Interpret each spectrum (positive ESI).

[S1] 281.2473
55.0548 24 C4H7+
57.0704 96 C4H9+
67.0547 42 C5H7+
69.0703 47 C5H9+
71.0859 100 C5H11+
81.0701 80 C6H9+
83.0857 40 C6H11+ (C12H22O2 lost)
95.0857 48 C7H11+ (C11H22O2 lost)
97.1013 41 C7H13+ (C11H20O2 lost)
107.0857 28 C8H11+ (C10H22O2 lost)
109.1014 31 C8H13+ (C10H20O2 lost)
123.1169 35 C9H15+ (C9H18O2 lost)
133.1014 19 C10H13+ (C8H20O2 lost)
141.1275 42 C9H17O+ (C9H16O lost)
Annotation: Ion formula C18H33O2+; adduct and structure open. Class: Fatty Acyls. tR 7.1 min.

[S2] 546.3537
57.0705 2 C4H9+
86.0966 11 C5H12N+
89.0598 6
104.1071 100 C5H14NO+
146.9822 16 C2H5NaO4P+
341.3033 7
487.2810 36 C23H45NaO7P+ (C3H9N lost)
546.3535 10 C26H54NNaO7P+ precursor
Annotation: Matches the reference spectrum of LPC 18:0: C26H54NO7P, ion [M+Na]+. Belongs to lysophosphatidylcholine. tR 6.9 min.

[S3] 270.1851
57.0340 34 C3H5O+
172.1122 8 C12H14N+ (C6H10O lost)
186.1279 2
212.1446 10 C15H18N+ (C3H6O lost)
214.1593 100 C15H20N+ (C3H4O lost)
215.1629 7
229.1236 5
240.1266 7
270.1852 29 C18H24NO+ precursor
Annotation: C18H24NO+; most likely C18H23NO as [M+H]+. No structure assigned. tR 6.8 min.

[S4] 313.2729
57.0704 100 C4H9+
69.0703 69 C5H9+
71.0859 94 C5H11+
81.0701 94 C6H9+
83.0857 67 C6H11+
95.0856 61 C7H11+
97.1012 72 C7H13+
109.1014 49 C8H13+
111.1166 39 C8H15+
123.1170 53 C9H15+ (C10H22O3 lost)
133.1007 30 C10H13+ (C9H24O3 lost)
141.1274 83 C9H17O+ (C10H20O2 lost)
245.2263 40 C18H29+ (CH8O3 lost)
299.2572 49 C18H35O3+ (CH2 lost)
Annotation: Ion formula C19H37O3+; adduct and structure open. Class: Fatty Acyls. tR 8.1 min.

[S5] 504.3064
57.0707 3
85.1009 3
90.9769 3
105.0701 3
120.9664 16
145.9982 3 C2H6NNaO3P+
195.0031 13 C3H9NaO6P+
283.7238 3
341.3055 37 C21H41O3+ (C2H7NNaO4P lost)
349.1727 3
443.2521 24 C21H41NaO6P+ (C2H7NO lost)
461.2643 100 C21H43NaO7P+ (C2H5N lost)
462.2697 12
504.3041 24 C23H48NNaO7P+ precursor
Annotation: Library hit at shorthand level: LPE 18:0 | C23H48NO7P | [M+Na]+. Belongs to lysophosphatidylethanolamine. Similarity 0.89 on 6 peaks. tR 6.8 min.

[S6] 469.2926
57.0339 3
57.0705 3
69.0703 3
81.0702 3
83.0858 7 C6H11+
85.0289 2
95.0859 4
97.1013 8 C7H13+
98.9844 46 H4O4P+
121.1014 6 C9H13+
130.0498 2
155.0107 100 C3H8O5P+
173.0211 10 C3H10O6P+
229.0479 10 C6H14O7P+
Annotation: Lipid LPG O-16:1 (C22H45O8P, [M+H]+); chains and positions are not fixed. tR 6.6 min.

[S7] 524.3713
60.0813 6 C3H10N+
86.0966 21 C5H12N+
104.1071 89 C5H14NO+
105.1102 2
125.0000 7 C2H6O4P+
184.0736 100 C5H15NO4P+
185.0769 2
506.3604 5 C26H53NO6P+ (H2O lost)
524.3723 10 C26H55NO7P+ precursor
Annotation: LPC 18:0, C26H54NO7P, [M+H]+; lysophosphatidylcholine by its class-specific fragments. The spectrum gives chain length, not branching or attachment site. tR 6.8 min.

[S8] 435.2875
66.0515 5
67.0548 9 C5H7+
69.0703 8 C5H9+
80.9479 6
81.0701 19 C6H9+
90.9767 25
91.9285 5
95.0856 24 C7H11+
97.1015 8 C7H13+
109.1014 7 C8H13+
112.9999 97 CH6O4P+
169.0263 100 C4H10O5P+
187.0374 18 C4H12O6P+
293.1711 5
Annotation: C22H44O6P+; most likely C22H43O6P as [M+H]+. No structure assigned. tR 7.6 min.
Chance of each structure for C22H43O6P [M+H]+: CCCCCCCCC=CCCCCCCC=COCC(O)COP(=O)(O)OC (in silico) (15%) | not listed (85%)

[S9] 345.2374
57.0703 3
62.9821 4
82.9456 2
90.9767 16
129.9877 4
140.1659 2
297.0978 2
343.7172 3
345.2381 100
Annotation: Not annotated. tR 8.1 min.

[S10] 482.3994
95.0856 100 C7H11+
107.0856 54 C8H11+
109.1014 85 C8H13+
111.0804 50 C7H11O+
121.1012 52 C9H13+
133.1014 39 C10H13+
135.1173 46 C10H15+
149.1329 46 C11H17+
161.1327 45 C12H17+
163.1484 62 C12H19+
203.1799 63 C15H23+
215.1796 46 C16H23+
423.3636 77 C30H47O+ (C2H5NO lost)
441.3752 43 C30H49O2+ (C2H3N lost)
Annotation: Ion formula C32H52NO2+; adduct and structure open. Another ion of the same compound would help confirm this. tR 7.0 min.

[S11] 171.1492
55.0547 5 C4H7+ (C5H12N2O lost)
62.9824 10
72.0447 61 C3H6NO+ (C6H13N lost)
72.0813 4 C4H10N+ (C5H9NO lost)
83.0858 21 C6H11+ (C3H8N2O lost)
84.0450 3
88.9527 13
89.0710 100 C3H9N2O+ (C6H10 lost)
100.1121 31 C6H14N+ (C3H5NO lost)
111.0804 3
130.0511 5
130.0613 28
130.1589 3
171.1493 99 C9H19N2O+ precursor
Annotation: C9H19N2O+; most likely C9H18N2O as [M+H]+. No structure assigned. tR 8.3 min.

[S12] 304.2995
57.0704 2 C4H9+
71.0860 1 C5H11+
80.0497 21 C5H6N+
85.1015 1
90.9768 5
93.9595 1
113.0591 1
180.1018 3
241.1111 1
257.2876 1
259.1214 2
291.0035 1
291.0400 1
304.2996 100 C21H38N+ precursor
Annotation: [M]+ of C21H38N: Cetylpyridinium, CCCCCCCCCCCCCCCC[n+]1ccccc1, or an isomer much like it. Class: Pyridines and derivatives. tR 7.4 min.
Chance of each structure for C21H38N [M]+: Cetylpyridinium, CCCCCCCCCCCCCCCC[n+]1ccccc1 (91%) | not listed (9%)

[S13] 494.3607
84.0810 9
95.0855 2
155.0108 9 C3H8O5P+
322.3469 100 C22H44N+ (C3H9O6P lost)
323.3506 13
340.3583 47 C22H46NO+ (C3H7O5P lost)
341.3611 6
420.3235 4 C22H47NO4P+ (C3H6O2 lost)
476.3510 20 C25H51NO5P+ (H2O lost)
477.3536 2
494.3611 24 C25H53NO6P+ precursor
Annotation: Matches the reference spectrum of LPE O-20:1: C25H52NO6P, ion [M+H]+. Double-bond position and branching are not determined. Class: ether lysophosphatidylethanolamine. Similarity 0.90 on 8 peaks. tR 7.7 min.

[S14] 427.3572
69.0703 27 C5H9+
95.0856 35 C7H11+
107.0858 22 C8H11+
119.0857 22 C9H11+
121.1013 22 C9H13+
133.1010 28 C10H13+
159.1167 21 C12H15+
161.1326 24 C12H17+
165.0911 100 C10H13O2+
175.1481 29 C13H19+
177.1639 28 C13H21+
189.1639 27 C14H21+
201.1638 46 C15H21+
215.1797 28 C16H23+
Annotation: Ion formula C29H47O2+; adduct and structure open. tR 8.0 min.

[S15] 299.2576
57.0704 93 C4H9+
67.0547 38 C5H7+
69.0703 53 C5H9+
71.0859 100 C5H11+
81.0701 91 C6H9+
83.0857 56 C6H11+
95.0856 55 C7H11+
97.1013 62 C7H13+
107.0856 27 C8H11+ (C10H24O3 lost)
109.1013 39 C8H13+ (C10H22O3 lost)
111.1169 28 C8H15+ (C10H20O3 lost)
123.1169 48 C9H15+ (C9H20O3 lost)
141.1275 76 C9H17O+ (C9H18O2 lost)
245.2265 28 C18H29+ (3 H2O lost)
Annotation: Ion formula C18H35O3+; adduct and structure open. Class: Fatty Acyls. tR 7.1 min.

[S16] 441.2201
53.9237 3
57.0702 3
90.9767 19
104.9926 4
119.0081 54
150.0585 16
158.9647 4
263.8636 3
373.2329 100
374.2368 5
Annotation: No annotation. tR 8.3 min.

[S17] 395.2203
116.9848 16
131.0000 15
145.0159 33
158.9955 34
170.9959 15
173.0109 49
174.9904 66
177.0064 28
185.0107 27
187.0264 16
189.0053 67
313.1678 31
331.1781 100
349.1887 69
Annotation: Unknown. tR 8.2 min.

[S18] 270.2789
57.0705 16 C4H9+
71.0859 19 C5H11+ (C12H25NO lost)
86.8771 1
102.0916 2 C5H12NO+ (C12H24 lost)
116.1070 2 C6H14NO+ (C11H22 lost)
158.1545 19 C9H20NO+ (C8H16 lost)
184.8890 3
228.2323 12 C14H30NO+ (C3H6 lost)
270.2794 100 C17H36NO+ precursor
Annotation: C17H36NO+; most likely C17H35NO as [M+H]+. No structure assigned. tR 7.8 min.
Chance of each structure for C17H35NO [M+H]+: N,N-bis(2-ethylhexyl)formamide, CCCCC(CC)CN(C=O)CC(CC)CCCC (20%) | N,N-dioctylformamide, CCCCCCCCN(C=O)CCCCCCCC (6%) | N-octylnonanamide, CCCCCCCCNC(=O)CCCCCCCC (4%) | not listed (70%)

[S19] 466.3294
58.0657 2
69.0702 3
83.0859 3
84.0810 10 C5H10N+
142.0263 2
155.0106 8 C3H8O5P+
294.3153 100 C20H40N+ (C3H9O6P lost)
295.3185 10
312.3257 48 C20H42NO+ (C3H7O5P lost)
313.3289 5
392.2931 6 C20H43NO4P+ (C3H6O2 lost)
448.3192 19 C23H47NO5P+ (H2O lost)
449.3222 3
466.3303 21 C23H49NO6P+ precursor
Annotation: C23H49NO6P+; most likely C23H48NO6P as [M+H]+. No structure assigned. Class: Glycerophospholipids. tR 7.0 min.
Chance of each structure for C23H48NO6P [M+H]+: CCCCCCCCC=CCCCCCCCCNCCOP(=O)(O)OCC(O)CO (in silico) (9%) | not listed (91%)

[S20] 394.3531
57.0706 8 C4H9+
67.0356 5
71.0860 11 C5H11+
85.1015 7 C6H13+
89.0598 92
133.0858 50
151.0968 6 C6H15O4+
169.0262 12
177.1124 6
181.1183 6
195.1229 100 C8H19O5+ (C13H29N lost)
244.7515 6
338.9353 5
394.3490 11 C21H48NO5+ precursor
Annotation: C21H48NO5+; most likely C21H44O5 as [M+NH4]+. No structure assigned. Class: Organooxygen compounds. tR 7.4 min.
Chance of each structure for C21H44O5 [M+NH4]+: 2-[2-[2-(2-tridecoxyethoxy)ethoxy]ethoxy]ethanol, CCCCCCCCCCCCCOCCOCCOCCOCCO (13%) | 2-[2-[2-(2-tridecan-7-yloxyethoxy)ethoxy]ethoxy]ethanol, CCCCCCC(CCCCCC)OCCOCCOCCOCCO (6%) | CCCCCCCCCCCC(C)OCCOCCOCCOCCO (in silico) (4%) | not listed (77%)

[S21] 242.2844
57.0704 40 C4H9+ (C12H27N lost)
71.0860 28 C5H11+ (C11H25N lost)
81.0697 2
81.0805 2
85.1014 18 C6H13+ (C10H23N lost)
159.9684 2
167.7933 2
176.1130 2
242.2845 100 C16H36N+ precursor
Annotation: Ion formula C16H36N+; adduct and structure open. Class: Organonitrogen compounds. tR 6.9 min.

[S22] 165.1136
59.0610 4 C2H7N2+ (C6H6N2 lost)
66.0343 3
83.0607 29 C4H7N2+ (C4H6N2 lost)
107.0605 68 C6H7N2+ (C2H6N2 lost)
115.9641 5
120.0809 38
123.0922 3
124.0870 100 C6H10N3+ (C2H3N lost)
125.0712 10
142.9671 3
148.0872 82 C8H10N3+ (NH3 lost)
149.0721 2
149.0904 3
165.1138 46 C8H13N4+ precursor
Annotation: Ion formula C8H13N4+; adduct and structure open. tR 8.4 min.

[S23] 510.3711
81.0702 8 C6H9+
83.0856 4 C6H11+
95.0855 8 C7H11+
105.0700 4 C8H9+
109.1014 8 C8H13+
121.1009 4 C9H13+
135.1168 9 C10H15+
142.0265 100 C2H9NO4P+
147.1171 14 C11H15+
149.1325 5 C11H17+
161.1327 9 C12H17+
175.1478 5 C13H19+
369.3520 25 C27H45+ (*C1CCC2(C)C(=CCC3C2CCC2(C)C(C(C)CCCC(C)C)CCC32)C1)
370.3559 4
Annotation: Level 2: C29H52NO4P | [M+H]+ | CC(C)CCCC(C)C1CCC2C3CC=C4CC(OP(=O)(O)OCCN)CCC4(C)C3CCC12C. tR 7.5 min.

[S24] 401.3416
69.0704 21 C5H9+
81.0701 19 C6H9+
90.9768 7
95.0859 8 C7H11+
97.0649 100 C6H9O+
109.0649 89 C7H9O+
109.1011 9 C8H13+
123.1171 6 C9H15+
128.9540 6
129.9877 31
184.8896 21
299.2361 7 C21H31O+ (C6H14O lost)
383.3317 25 C27H43O+ (H2O lost)
401.3423 41 C27H45O2+ precursor
Annotation: C27H45O2+; most likely C27H44O2 as [M+H]+. No structure assigned. Class: Steroids and steroid derivatives. tR 7.9 min.
Chance of each structure for C27H44O2 [M+H]+: CC(C)CC(O)CC(C)C1CCC2C3CCC4=CC(=O)CCC4(C)C3CCC12C (18%) | 3-oxocholest-4-en-26-ol, CC(CO)CCCC(C)C1CCC2C3CCC4=CC(=O)CCC4(C)C3CCC12C (16%) | 25-Hydroxycholest-4-en-3-one, CC(CCCC(C)(C)O)C1CCC2C3CCC4=CC(=O)CCC4(C)C3CCC12C (7%) | CC(C)CCC(O)C(C)C1CCC2C3CCC4=CC(=O)CCC4(C)C3CCC12C (5%) | CC(C)C(O)CCC(C)C1CCC2C3CCC4=CC(=O)CCC4(C)C3CCC12C (in silico) (3%) | not listed (51%)

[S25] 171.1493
62.9823 11
72.0447 63 C3H6NO+ (C6H13N lost)
72.0811 3
83.0858 19 C6H11+ (C3H8N2O lost)
88.9527 36
89.0711 88 C3H9N2O+ (C6H10 lost)
91.9266 4
100.1122 45 C6H14N+ (C3H5NO lost)
106.9635 11
130.0507 4
130.0613 13
130.9669 3
148.9774 16
171.1493 100 C9H19N2O+ precursor
Annotation: C9H19N2O+; most likely C9H18N2O as [M+H]+. No structure assigned. tR 7.8 min.

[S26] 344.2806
57.0705 4
69.0703 8 C5H9+
76.0396 100 C2H6NO2+
81.0701 11 C6H9+
83.0859 12 C6H11+
95.0857 8 C7H11+
97.1013 11 C7H13+
107.0855 3
109.1013 7 C8H13+
111.1169 4
121.1013 11 C9H13+
135.1172 8 C10H15+
149.1328 4
326.2696 18 C19H36NO3+ (H2O lost)
Annotation: Ion formula C19H38NO4+; adduct and structure open. Class: Carboxylic acids and derivatives. tR 6.7 min.

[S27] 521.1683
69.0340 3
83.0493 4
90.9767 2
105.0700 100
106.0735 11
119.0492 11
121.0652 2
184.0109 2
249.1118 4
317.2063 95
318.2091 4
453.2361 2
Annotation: Not annotated. tR 7.4 min.

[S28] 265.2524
55.0548 24 C4H7+
57.0704 23 C4H9+
67.0547 29 C5H7+ (C13H26O lost)
69.0703 62 C5H9+ (C13H24O lost)
81.0701 55 C6H9+ (C12H24O lost)
83.0858 56 C6H11+ (C12H22O lost)
95.0856 67 C7H11+ (C11H22O lost)
97.1013 55 C7H13+ (C11H20O lost)
109.1013 40 C8H13+ (C10H20O lost)
121.1013 45 C9H13+ (C9H20O lost)
135.1170 45 C10H15+ (C8H18O lost)
149.1327 31 C11H17+ (C7H16O lost)
247.2422 57 C18H31+ (H2O lost)
265.2527 100 C18H33O+ precursor
Annotation: Ion formula C18H33O+; adduct and structure open. Class: Fatty Acyls. tR 6.9 min.

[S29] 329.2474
67.0546 19 C5H7+
81.0701 25 C6H9+
93.0700 24 C7H9+
95.0856 22 C7H11+
107.0856 18 C8H11+
109.1014 17 C8H13+
119.0857 21 C9H11+
121.1013 26 C9H13+
131.0858 18 C10H11+ (C12H22O2 lost)
133.1014 23 C10H13+ (C12H20O2 lost)
145.1013 18 C11H13+ (C11H20O2 lost)
147.1170 17 C11H15+ (C11H18O2 lost)
161.1328 18 C12H17+ (C10H16O2 lost)
329.2477 100 C22H33O2+ precursor
Annotation: Ion formula C22H33O2+; adduct and structure open. Class: Fatty Acyls. tR 7.7 min.

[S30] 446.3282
90.9770 12
136.0759 100 C8H10NO+
149.0963 15 C10H13O+
165.0549 71 C9H9O3+
182.0814 98 C9H12NO3+
184.8890 34
185.9895 6
247.8932 7
266.0116 7
315.6744 7
Annotation: Ion formula C27H44NO4+; adduct and structure open. Class: Carboxylic acids and derivatives. tR 7.6 min.
